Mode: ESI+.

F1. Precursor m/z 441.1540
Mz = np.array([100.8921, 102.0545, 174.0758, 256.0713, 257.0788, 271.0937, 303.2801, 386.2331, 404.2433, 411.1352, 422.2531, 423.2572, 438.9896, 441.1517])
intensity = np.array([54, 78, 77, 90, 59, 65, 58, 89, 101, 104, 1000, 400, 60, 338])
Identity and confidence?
No annotation. It comes off at 152 s.

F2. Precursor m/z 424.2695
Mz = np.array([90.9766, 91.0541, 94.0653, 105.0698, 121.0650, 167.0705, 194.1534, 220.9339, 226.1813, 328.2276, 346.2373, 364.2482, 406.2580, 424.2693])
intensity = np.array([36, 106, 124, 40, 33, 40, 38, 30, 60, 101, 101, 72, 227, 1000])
ann = ["", "C7H7+", "C6H8N+", "C8H9+", "C8H9O+", "C9H11O3+", "C12H20NO+", "", "C13H24NO2+", "C21H30NO2+ (loss of C2H8O4)", "C21H32NO3+ (loss of C2H6O3)", "C21H34NO4+ (loss of C2H4O2)", "C23H36NO5+ (loss of H2O)", "precursor"]
Best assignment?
Composition C23H38NO6+; not identified further. (p = 1.00). It comes off at 157 s.

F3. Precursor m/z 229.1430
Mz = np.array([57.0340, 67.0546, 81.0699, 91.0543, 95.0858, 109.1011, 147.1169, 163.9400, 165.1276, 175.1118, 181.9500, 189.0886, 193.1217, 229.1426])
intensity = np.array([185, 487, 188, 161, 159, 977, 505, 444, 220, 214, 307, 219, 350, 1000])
ann = ["C3H5O+", "C5H7+", "C6H9+", "C7H7+", "C7H11+", "C8H13+", "C11H15+ (loss of CH6O4)", "", "C11H17O+ (loss of CH2O2 + H2O)", "C12H15O+ (loss of 3 H2O)", "", "", "C12H17O2+ (loss of 2 H2O)", "precursor"]
Annotation?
Likely formula C12H20O4 ([M+H]+, ion C12H21O4+). (p = 0.96). It comes off at 160 s.

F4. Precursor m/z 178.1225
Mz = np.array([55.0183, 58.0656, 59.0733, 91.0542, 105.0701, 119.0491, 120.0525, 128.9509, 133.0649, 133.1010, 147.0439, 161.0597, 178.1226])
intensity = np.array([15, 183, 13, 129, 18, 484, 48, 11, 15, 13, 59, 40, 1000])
ann = ["", "C3H8N+", "", "C7H7+ (loss of C4H9NO)", "", "C8H7O+ (loss of C3H9N)", "", "", "", "", "", "", "precursor"]
What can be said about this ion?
Composition C11H16NO+; not identified further. (p = 1.00). It comes off at 161 s.
Structure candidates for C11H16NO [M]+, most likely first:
- (3-formylphenyl)methyl-trimethylazanium, C[N+](C)(C)Cc1cccc(C=O)c1: 34%
- (2-formylphenyl)methyl-trimethylazanium, C[N+](C)(C)Cc1ccccc1C=O: 27%
- trimethyl(phenacyl)azanium, C[N+](C)(C)CC(=O)c1ccccc1: 16%
- (4-formylphenyl)methyl-trimethylazanium, C[N+](C)(C)Cc1ccc(C=O)cc1: 4%
- something else: 19%

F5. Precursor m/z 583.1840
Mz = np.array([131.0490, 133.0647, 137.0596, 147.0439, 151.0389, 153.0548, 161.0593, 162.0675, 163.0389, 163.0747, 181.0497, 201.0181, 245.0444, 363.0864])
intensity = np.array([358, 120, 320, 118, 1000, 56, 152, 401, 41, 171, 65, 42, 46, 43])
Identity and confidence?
No confident match or formula. It comes off at 163 s.

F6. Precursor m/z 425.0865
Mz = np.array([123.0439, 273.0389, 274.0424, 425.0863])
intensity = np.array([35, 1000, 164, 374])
ann = ["", "C14H9O6+", "", "precursor"]
Which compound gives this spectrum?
Likely formula C22H16O9 ([M+H]+, ion C22H17O9+). Class: Flavonoids. (p = 0.98). It comes off at 164 s.
Structure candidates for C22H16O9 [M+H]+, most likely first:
- O=c1oc2cc(O)c3c(c2c2cc(O)c(O)cc12)OC(c1ccc(O)c(O)c1)C(O)C3: 48%
- something else: 52%

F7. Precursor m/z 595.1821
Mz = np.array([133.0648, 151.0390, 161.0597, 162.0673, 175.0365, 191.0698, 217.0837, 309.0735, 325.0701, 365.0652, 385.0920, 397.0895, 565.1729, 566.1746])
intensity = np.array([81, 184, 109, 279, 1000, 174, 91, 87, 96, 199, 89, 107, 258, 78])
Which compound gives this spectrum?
Not annotated. It comes off at 172 s.

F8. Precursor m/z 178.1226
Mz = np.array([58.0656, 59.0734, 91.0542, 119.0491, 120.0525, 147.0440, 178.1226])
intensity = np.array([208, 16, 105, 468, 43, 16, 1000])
ann = ["C3H8N+", "", "C7H7+ (loss of C4H9NO)", "C8H7O+ (loss of C3H9N)", "", "", "precursor"]
Which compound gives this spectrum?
Composition C11H16NO+; not identified further. Class: Benzene and substituted derivatives. (p = 1.00). It comes off at 172 s.
Structure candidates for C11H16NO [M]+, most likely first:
- (3-formylphenyl)methyl-trimethylazanium, C[N+](C)(C)Cc1cccc(C=O)c1: 34%
- (2-formylphenyl)methyl-trimethylazanium, C[N+](C)(C)Cc1ccccc1C=O: 27%
- trimethyl(phenacyl)azanium, C[N+](C)(C)CC(=O)c1ccccc1: 16%
- (4-formylphenyl)methyl-trimethylazanium, C[N+](C)(C)Cc1ccc(C=O)cc1: 4%
- something else: 19%

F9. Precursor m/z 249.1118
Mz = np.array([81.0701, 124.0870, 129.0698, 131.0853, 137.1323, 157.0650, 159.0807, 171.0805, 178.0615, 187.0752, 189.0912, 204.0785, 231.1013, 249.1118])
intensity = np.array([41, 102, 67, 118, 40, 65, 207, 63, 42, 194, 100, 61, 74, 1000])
ann = ["C6H9+", "", "C10H9+", "C10H11+", "", "C11H9O+ (loss of C3H8O3)", "C11H11O+ (loss of C3H6O3)", "C12H11O+ (loss of C2H6O3)", "C10H10O3+•", "C12H11O2+ (loss of C2H6O2)", "C12H13O2+ (loss of C2H4O2)", "C12H12O3+•", "C14H15O3+ (loss of H2O)", "precursor"]
Best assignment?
Composition C14H17O4+; not identified further. (p = 0.99). It comes off at 173 s.

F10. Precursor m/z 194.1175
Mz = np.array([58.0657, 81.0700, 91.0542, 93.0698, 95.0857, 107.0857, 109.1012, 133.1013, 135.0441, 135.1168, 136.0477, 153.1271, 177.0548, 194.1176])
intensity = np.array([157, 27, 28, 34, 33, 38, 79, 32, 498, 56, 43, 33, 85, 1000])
ann = ["C3H8N+", "C6H9+", "C7H7+", "C7H9+", "C7H11+ (loss of C4H5NO2)", "C8H11+ (loss of C3H5NO2)", "C8H13+ (loss of C3H3NO2)", "C10H13+ (loss of CH3NO2)", "C8H7O2+ (loss of C3H9N)", "C10H15+ (loss of CHNO2)", "", "", "", "precursor"]
Best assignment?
Composition C11H16NO2+; not identified further. (p = 1.00). It comes off at 181 s.
Structure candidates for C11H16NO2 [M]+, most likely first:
- (4-carboxyphenyl)methyl-trimethylazanium, C[N+](C)(C)Cc1ccc(C(=O)O)cc1: 15%
- something else: 85%

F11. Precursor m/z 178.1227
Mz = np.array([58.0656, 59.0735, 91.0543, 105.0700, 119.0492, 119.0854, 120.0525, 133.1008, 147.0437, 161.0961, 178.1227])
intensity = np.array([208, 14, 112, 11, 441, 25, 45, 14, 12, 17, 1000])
ann = ["C3H8N+", "", "C7H7+ (loss of C4H9NO)", "", "C8H7O+ (loss of C3H9N)", "C9H11+ (loss of C2H5NO)", "", "", "", "", "precursor"]
Identity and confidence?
Composition C11H16NO+; not identified further. Class: Benzene and substituted derivatives. (p = 1.00). It comes off at 182 s.
Structure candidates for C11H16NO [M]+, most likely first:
- (3-formylphenyl)methyl-trimethylazanium, C[N+](C)(C)Cc1cccc(C=O)c1: 34%
- (2-formylphenyl)methyl-trimethylazanium, C[N+](C)(C)Cc1ccccc1C=O: 27%
- trimethyl(phenacyl)azanium, C[N+](C)(C)CC(=O)c1ccccc1: 16%
- (4-formylphenyl)methyl-trimethylazanium, C[N+](C)(C)Cc1ccc(C=O)cc1: 4%
- something else: 19%

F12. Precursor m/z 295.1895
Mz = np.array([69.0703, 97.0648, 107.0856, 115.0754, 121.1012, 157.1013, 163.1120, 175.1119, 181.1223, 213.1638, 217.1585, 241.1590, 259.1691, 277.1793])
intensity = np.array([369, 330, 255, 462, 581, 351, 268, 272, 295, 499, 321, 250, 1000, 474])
ann = ["C5H9+", "C6H9O+", "C8H11+", "C6H11O2+", "C9H13+", "C12H13+", "C11H15O+", "C12H15O+", "C11H17O2+", "C16H21+ (loss of CH6O4)", "C15H21O+ (loss of C2H6O3)", "C17H21O+ (loss of 3 H2O)", "C17H23O2+ (loss of 2 H2O)", "C17H25O3+ (loss of H2O)"]
Identity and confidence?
Likely formula C17H26O4 ([M+H]+, ion C17H27O4+). (p = 0.75). It comes off at 188 s.

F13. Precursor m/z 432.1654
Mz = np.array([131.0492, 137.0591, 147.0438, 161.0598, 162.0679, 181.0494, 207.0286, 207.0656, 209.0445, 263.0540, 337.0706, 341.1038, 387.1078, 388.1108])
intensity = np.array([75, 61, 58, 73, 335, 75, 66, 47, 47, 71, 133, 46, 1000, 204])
ann = ["C9H7O+", "C8H9O2+", "C9H7O2+", "C10H9O2+", "C10H10O2+•", "C9H9O4+", "C10H7O5+", "C11H11O4+", "C10H9O5+", "C13H11O6+", "C19H13O6+ (loss of C3H13NO2)", "C19H17O6+ (loss of C3H9NO2)", "C20H19O8+ (loss of C2H7N)", ""]
Annotation?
Likely formula C22H22O8 ([M+NH4]+, ion C22H26NO8+). Class: Coumarinolignans. (p = 0.95). It comes off at 188 s.
Structure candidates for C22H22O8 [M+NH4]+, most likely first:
- CCOc1ccc(C2Oc3c(c(OC)cc4ccc(=O)oc34)OC2CO)cc1OC: 29%
- CCOc1ccc(C2Oc3c(OC)cc4ccc(=O)oc4c3OC2CO)cc1OC (in silico): 9%
- something else: 62%

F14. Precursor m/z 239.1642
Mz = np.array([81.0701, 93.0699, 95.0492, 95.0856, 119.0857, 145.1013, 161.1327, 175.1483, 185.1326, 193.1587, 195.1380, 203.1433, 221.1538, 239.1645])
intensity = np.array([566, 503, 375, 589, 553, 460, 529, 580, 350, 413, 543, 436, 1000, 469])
ann = ["C6H9+", "C7H9+", "C6H7O+", "C7H11+", "C9H11+", "C11H13+ (loss of C3H10O3)", "C12H17+ (loss of C2H6O3)", "C13H19+ (loss of CH2O2 + H2O)", "", "C13H21O+ (loss of CH2O2)", "", "C14H19O+ (loss of 2 H2O)", "C14H21O2+ (loss of H2O)", "precursor"]
Which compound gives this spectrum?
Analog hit: 5-hydroxyculmorin | CC1(C)C(O)CCC2(C)C3C(O)CC2(C)C(O)C31 | [M+H-H2O]+ | delta +1.9793 | +O -CH2. 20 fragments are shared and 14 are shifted. Ion formula C14H23O3+. Treat the relationship as a lead only. It comes off at 188 s.

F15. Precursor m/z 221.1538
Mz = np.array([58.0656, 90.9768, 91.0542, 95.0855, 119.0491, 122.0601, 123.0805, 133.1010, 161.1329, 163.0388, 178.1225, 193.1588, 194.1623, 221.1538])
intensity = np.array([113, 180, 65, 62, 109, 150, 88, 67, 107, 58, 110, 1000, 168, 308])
ann = ["", "", "C7H7+", "C7H11+", "C8H7O+", "", "C8H11O+ (loss of C6H10O)", "C10H13+ (loss of C4H8O2)", "C12H17+ (loss of C2H4O2)", "", "", "C13H21O+ (loss of CO)", "", "precursor"]
Best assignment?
Composition C14H21O2+; not identified further. (p = 1.00). It comes off at 190 s.

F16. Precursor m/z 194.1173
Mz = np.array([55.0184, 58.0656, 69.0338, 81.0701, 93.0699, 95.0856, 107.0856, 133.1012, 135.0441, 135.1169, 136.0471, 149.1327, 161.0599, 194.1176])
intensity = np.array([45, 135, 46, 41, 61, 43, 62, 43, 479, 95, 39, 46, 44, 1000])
ann = ["C3H3O+", "C3H8N+", "C4H5O+", "C6H9+", "C7H9+", "C7H11+ (loss of C4H5NO2)", "C8H11+ (loss of C3H5NO2)", "C10H13+ (loss of CH3NO2)", "C8H7O2+ (loss of C3H9N)", "C10H15+ (loss of CHNO2)", "", "", "", "precursor"]
Annotation?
Composition C11H16NO2+; not identified further. (p = 1.00). It comes off at 192 s.
Structure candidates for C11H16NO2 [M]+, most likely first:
- (4-carboxyphenyl)methyl-trimethylazanium, C[N+](C)(C)Cc1ccc(C(=O)O)cc1: 30%
- something else: 70%

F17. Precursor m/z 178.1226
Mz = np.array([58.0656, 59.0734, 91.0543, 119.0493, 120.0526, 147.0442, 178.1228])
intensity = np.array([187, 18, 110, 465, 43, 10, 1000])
ann = ["C3H8N+", "", "C7H7+ (loss of C4H9NO)", "C8H7O+ (loss of C3H9N)", "", "", "precursor"]
Identity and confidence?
Composition C11H16NO+; not identified further. Class: Benzene and substituted derivatives. (p = 1.00). It comes off at 193 s.
Structure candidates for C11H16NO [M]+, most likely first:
- (3-formylphenyl)methyl-trimethylazanium, C[N+](C)(C)Cc1cccc(C=O)c1: 34%
- (2-formylphenyl)methyl-trimethylazanium, C[N+](C)(C)Cc1ccccc1C=O: 27%
- trimethyl(phenacyl)azanium, C[N+](C)(C)CC(=O)c1ccccc1: 16%
- (4-formylphenyl)methyl-trimethylazanium, C[N+](C)(C)Cc1ccc(C=O)cc1: 4%
- something else: 19%

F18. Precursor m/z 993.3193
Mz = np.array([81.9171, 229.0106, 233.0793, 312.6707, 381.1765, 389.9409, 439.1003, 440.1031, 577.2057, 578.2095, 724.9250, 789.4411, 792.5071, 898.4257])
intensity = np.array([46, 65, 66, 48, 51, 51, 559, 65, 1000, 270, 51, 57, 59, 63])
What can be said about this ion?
Unassigned. It comes off at 196 s.

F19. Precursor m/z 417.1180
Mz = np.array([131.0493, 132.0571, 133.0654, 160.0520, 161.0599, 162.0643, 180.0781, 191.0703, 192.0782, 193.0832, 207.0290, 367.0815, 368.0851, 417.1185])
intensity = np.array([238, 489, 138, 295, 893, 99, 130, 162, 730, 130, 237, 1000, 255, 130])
ann = ["C9H7O+", "C9H8O+•", "C9H9O+", "C10H8O2+•", "C10H9O2+", "", "C10H12O3+•", "C11H11O3+", "C11H12O3+•", "", "C10H7O5+", "C20H15O7+ (loss of CH6O2)", "", "precursor"]
What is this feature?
Level 3: related to the [M+H]+ ion of Cleomiscosin A, COc1cc(C2Oc3c(OC)cc4ccc(=O)oc4c3OC2CO)ccc1O, with +CH2O (+30.0106 Da). (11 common, 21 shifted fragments) Likely C21H20O9, observed as [M+H]+. The formula is firmer than the structure. It comes off at 197 s.

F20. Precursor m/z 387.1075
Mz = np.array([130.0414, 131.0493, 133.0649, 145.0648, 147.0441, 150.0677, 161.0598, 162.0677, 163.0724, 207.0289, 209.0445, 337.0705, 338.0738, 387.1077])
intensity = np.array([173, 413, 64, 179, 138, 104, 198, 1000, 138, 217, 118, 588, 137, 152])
ann = ["C9H6O+•", "C9H7O+", "C9H9O+", "C10H9O+", "C9H7O2+", "C9H10O2+•", "C10H9O2+", "C10H10O2+•", "", "C10H7O5+", "C10H9O5+", "C19H13O6+ (loss of CH6O2)", "", "precursor"]
Annotation?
[M+H]+, C20H18O8, c1cc(=O)oc2c3c(c(OC)cc12)OC(c1ccc(O)c(OC)c1)C(CO)O3, Cleomiscosin A [level 2]. Class: Lignans, neolignans and related compounds / Coumarinolignans. It comes off at 197 s.

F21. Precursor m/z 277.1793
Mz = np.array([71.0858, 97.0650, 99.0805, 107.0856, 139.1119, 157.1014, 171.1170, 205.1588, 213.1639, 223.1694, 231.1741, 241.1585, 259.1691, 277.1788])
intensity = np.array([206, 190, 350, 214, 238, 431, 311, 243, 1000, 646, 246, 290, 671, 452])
ann = ["C5H11+", "C6H9O+", "C6H11O+", "C8H11+", "C9H15O+", "C12H13+", "C13H15+", "C14H21O+ (loss of C3H4O2)", "C16H21+ (loss of CH2O2 + H2O)", "C14H23O2+ (loss of C3H2O)", "C16H23O+ (loss of CH2O2)", "C17H21O+ (loss of 2 H2O)", "C17H23O2+ (loss of H2O)", "precursor"]
Annotation?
Composition C17H25O3+; not identified further. (p = 1.00). It comes off at 203 s.

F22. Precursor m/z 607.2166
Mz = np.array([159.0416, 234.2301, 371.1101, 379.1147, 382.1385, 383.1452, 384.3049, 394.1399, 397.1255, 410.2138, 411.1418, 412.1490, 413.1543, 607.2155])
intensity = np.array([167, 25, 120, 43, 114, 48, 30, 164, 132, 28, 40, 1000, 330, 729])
ann = ["C8H8NaO2+", "", "C18H20NaO7+", "C20H20NaO6+", "C20H23NaO6+•", "C20H24NaO6+", "", "", "C20H22NaO7+", "", "", "", "", "precursor"]
What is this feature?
Likely formula C31H36O11 ([M+Na]+, ion C31H36NaO11+). Class: 2-arylbenzofuran flavonoids. (p = 0.96). It comes off at 204 s.

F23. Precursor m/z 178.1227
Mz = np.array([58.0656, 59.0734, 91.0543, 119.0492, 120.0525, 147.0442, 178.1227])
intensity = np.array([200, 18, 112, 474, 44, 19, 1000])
ann = ["C3H8N+", "", "C7H7+ (loss of C4H9NO)", "C8H7O+ (loss of C3H9N)", "", "", "precursor"]
Identity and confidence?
Composition C11H16NO+; not identified further. Class: Benzene and substituted derivatives. (p = 1.00). It comes off at 204 s.
Structure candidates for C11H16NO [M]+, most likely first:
- (3-formylphenyl)methyl-trimethylazanium, C[N+](C)(C)Cc1cccc(C=O)c1: 34%
- (2-formylphenyl)methyl-trimethylazanium, C[N+](C)(C)Cc1ccccc1C=O: 27%
- trimethyl(phenacyl)azanium, C[N+](C)(C)CC(=O)c1ccccc1: 16%
- (4-formylphenyl)methyl-trimethylazanium, C[N+](C)(C)Cc1ccc(C=O)cc1: 4%
- something else: 19%

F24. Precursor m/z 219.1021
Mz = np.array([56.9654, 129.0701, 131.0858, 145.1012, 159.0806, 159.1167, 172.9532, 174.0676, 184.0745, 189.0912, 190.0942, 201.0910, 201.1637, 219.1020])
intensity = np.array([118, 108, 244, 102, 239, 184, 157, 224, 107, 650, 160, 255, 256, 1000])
ann = ["", "C10H9+ (loss of C3H6O3)", "C10H11+ (loss of C3H4O3)", "C11H13+ (loss of C2H2O3)", "C11H11O+ (loss of C2H4O2)", "", "", "C11H10O2+•", "", "C12H13O2+ (loss of CH2O)", "", "C13H13O2+ (loss of H2O)", "", "precursor"]
Annotation?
Composition C13H15O3+; not identified further. (p = 0.97). It comes off at 205 s.
Structure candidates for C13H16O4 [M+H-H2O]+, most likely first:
- COc1cc(C2OCC3COCC32)ccc1O: 11%
- COc1ccc(C2OCC3COCC32)cc1O: 7%
- CC(=O)c1ccc2c(c1)C(O)C(C(C)(C)O)O2: 4%
- COc1cc(C23COCC2COC3)ccc1O: 4%
- something else: 74%

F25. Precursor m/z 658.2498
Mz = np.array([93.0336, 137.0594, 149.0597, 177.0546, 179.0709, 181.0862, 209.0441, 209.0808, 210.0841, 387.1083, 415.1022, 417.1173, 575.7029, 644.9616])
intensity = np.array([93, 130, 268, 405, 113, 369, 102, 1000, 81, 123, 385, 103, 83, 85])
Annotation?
Unknown. It comes off at 207 s.

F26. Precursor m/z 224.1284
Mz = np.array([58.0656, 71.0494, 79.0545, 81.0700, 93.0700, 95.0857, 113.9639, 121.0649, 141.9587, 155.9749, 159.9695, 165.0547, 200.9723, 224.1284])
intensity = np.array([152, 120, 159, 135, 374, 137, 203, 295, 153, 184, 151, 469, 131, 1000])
ann = ["C3H8N+", "C4H7O+", "C6H7+", "C6H9+", "C7H9+", "C7H11+", "", "C8H9O+", "", "", "", "C9H9O3+ (loss of C3H9N)", "", "precursor"]
Which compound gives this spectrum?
Composition C12H18NO3+; not identified further. (p = 1.00). It comes off at 210 s.

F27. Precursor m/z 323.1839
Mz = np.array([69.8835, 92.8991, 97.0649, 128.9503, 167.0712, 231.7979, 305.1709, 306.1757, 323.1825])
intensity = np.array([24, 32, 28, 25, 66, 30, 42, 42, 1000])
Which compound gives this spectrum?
Not annotated. It comes off at 213 s.

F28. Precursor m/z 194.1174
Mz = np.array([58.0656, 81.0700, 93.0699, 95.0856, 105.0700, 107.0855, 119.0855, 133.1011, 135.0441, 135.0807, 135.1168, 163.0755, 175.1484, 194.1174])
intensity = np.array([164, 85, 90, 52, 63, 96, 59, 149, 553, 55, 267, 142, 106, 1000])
ann = ["C3H8N+", "C6H9+", "C7H9+", "C7H11+ (loss of C4H5NO2)", "C8H9+ (loss of C3H7NO2)", "C8H11+ (loss of C3H5NO2)", "C9H11+ (loss of C2H5NO2)", "C10H13+ (loss of CH3NO2)", "C8H7O2+ (loss of C3H9N)", "C9H11O+ (loss of C2H5NO)", "C10H15+ (loss of CHNO2)", "C10H11O2+ (loss of CH5N)", "", "precursor"]
What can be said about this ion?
Composition C11H16NO2+; not identified further. (p = 1.00). It comes off at 213 s.
Structure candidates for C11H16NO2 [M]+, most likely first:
- (4-carboxyphenyl)methyl-trimethylazanium, C[N+](C)(C)Cc1ccc(C(=O)O)cc1: 30%
- something else: 70%

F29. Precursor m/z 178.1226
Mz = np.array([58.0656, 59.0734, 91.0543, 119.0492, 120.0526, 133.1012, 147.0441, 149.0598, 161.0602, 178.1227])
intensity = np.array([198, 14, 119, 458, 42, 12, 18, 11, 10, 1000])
ann = ["C3H8N+", "", "C7H7+ (loss of C4H9NO)", "C8H7O+ (loss of C3H9N)", "", "", "", "", "", "precursor"]
What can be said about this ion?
Composition C11H16NO+; not identified further. Class: Benzene and substituted derivatives. (p = 1.00). It comes off at 215 s.
Structure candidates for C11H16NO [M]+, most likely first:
- (3-formylphenyl)methyl-trimethylazanium, C[N+](C)(C)Cc1cccc(C=O)c1: 34%
- (2-formylphenyl)methyl-trimethylazanium, C[N+](C)(C)Cc1ccccc1C=O: 27%
- trimethyl(phenacyl)azanium, C[N+](C)(C)CC(=O)c1ccccc1: 16%
- (4-formylphenyl)methyl-trimethylazanium, C[N+](C)(C)Cc1ccc(C=O)cc1: 4%
- something else: 19%

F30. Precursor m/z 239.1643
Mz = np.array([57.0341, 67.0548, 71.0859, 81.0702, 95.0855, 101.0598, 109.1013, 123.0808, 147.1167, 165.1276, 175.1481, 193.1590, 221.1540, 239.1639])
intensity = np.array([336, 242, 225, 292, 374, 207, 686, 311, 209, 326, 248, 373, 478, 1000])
ann = ["C3H5O+", "C5H7+", "C5H11+", "C6H9+", "C7H11+", "C5H9O2+", "C8H13+", "C8H11O+", "C11H15+ (loss of C3H8O3)", "C11H17O+ (loss of C3H6O2)", "C13H19+ (loss of CH2O2 + H2O)", "C13H21O+ (loss of CH2O2)", "C14H21O2+ (loss of H2O)", "precursor"]
What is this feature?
Composition C14H23O3+; not identified further. (p = 1.00). It comes off at 216 s.

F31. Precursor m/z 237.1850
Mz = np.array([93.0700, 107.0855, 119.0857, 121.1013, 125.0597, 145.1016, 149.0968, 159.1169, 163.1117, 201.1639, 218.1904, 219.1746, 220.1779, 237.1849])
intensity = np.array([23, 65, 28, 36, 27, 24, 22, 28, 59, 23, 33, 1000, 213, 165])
ann = ["", "C8H11+", "", "", "", "", "", "", "C11H15O+ (loss of C4H10O)", "", "", "C15H23O+ (loss of H2O)", "", "precursor"]
Identity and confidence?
Likely formula C15H24O2 ([M+H]+, ion C15H25O2+). Class: Prenol lipids. (p = 0.97). It comes off at 220 s.
Structure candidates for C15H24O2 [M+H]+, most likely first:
- CC1=CC2C(CC1=O)C(C)CC(O)C2C(C)C: 24%
- Carissone, CC1=C2CC(C(C)(C)O)CCC2(C)CCC1=O: 21%
- 11-hydroxyeremophil-1(10)-en-2-one, CC1CC(=O)C=C2CCC(C(C)(C)O)CC21C: 4%
- CC1CC(=O)C2=C1CC(C(C)(C)O)CCC2C: 3%
- something else: 48%

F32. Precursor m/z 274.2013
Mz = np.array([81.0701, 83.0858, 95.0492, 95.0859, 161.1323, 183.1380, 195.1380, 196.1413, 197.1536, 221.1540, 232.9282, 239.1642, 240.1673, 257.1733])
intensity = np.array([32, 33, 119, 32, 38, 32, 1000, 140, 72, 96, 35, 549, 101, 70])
ann = ["", "", "C6H7O+", "", "", "", "C12H19O2+ (loss of C2H9NO2)", "", "C12H21O2+ (loss of C2H7NO2)", "C14H21O2+ (loss of 2 H2O + NH3)", "", "C14H23O3+ (loss of H2O + NH3)", "", "C14H25O4+ (loss of NH3)"]
Annotation?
Likely formula C14H24O4 ([M+NH4]+, ion C14H28NO4+). (p = 0.99). It comes off at 221 s.

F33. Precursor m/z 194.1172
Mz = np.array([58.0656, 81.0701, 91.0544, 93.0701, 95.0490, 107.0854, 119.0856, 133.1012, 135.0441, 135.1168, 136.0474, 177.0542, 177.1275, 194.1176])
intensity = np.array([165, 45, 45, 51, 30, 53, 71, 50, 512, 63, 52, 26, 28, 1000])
ann = ["C3H8N+", "C6H9+", "C7H7+", "C7H9+", "C6H7O+ (loss of C5H9NO)", "C8H11+ (loss of C3H5NO2)", "C9H11+ (loss of C2H5NO2)", "C10H13+ (loss of CH3NO2)", "C8H7O2+ (loss of C3H9N)", "C10H15+ (loss of CHNO2)", "", "", "", "precursor"]
Which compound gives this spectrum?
Composition C11H16NO2+; not identified further. (p = 1.00). It comes off at 224 s.
Structure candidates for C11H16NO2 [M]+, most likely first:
- (4-carboxyphenyl)methyl-trimethylazanium, C[N+](C)(C)Cc1ccc(C(=O)O)cc1: 30%
- something else: 70%

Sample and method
Organism: Mus musculus
MS platform: Q Exactive
Study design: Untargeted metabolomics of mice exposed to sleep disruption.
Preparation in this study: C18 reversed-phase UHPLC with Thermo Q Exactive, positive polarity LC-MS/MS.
Run details: treatment: sleep disruption (group not specified); method: C18 reversed-phase UHPLC, positive mode, Q Exactive; strain: C57BL/6N
Data set: ONR MouseStudy
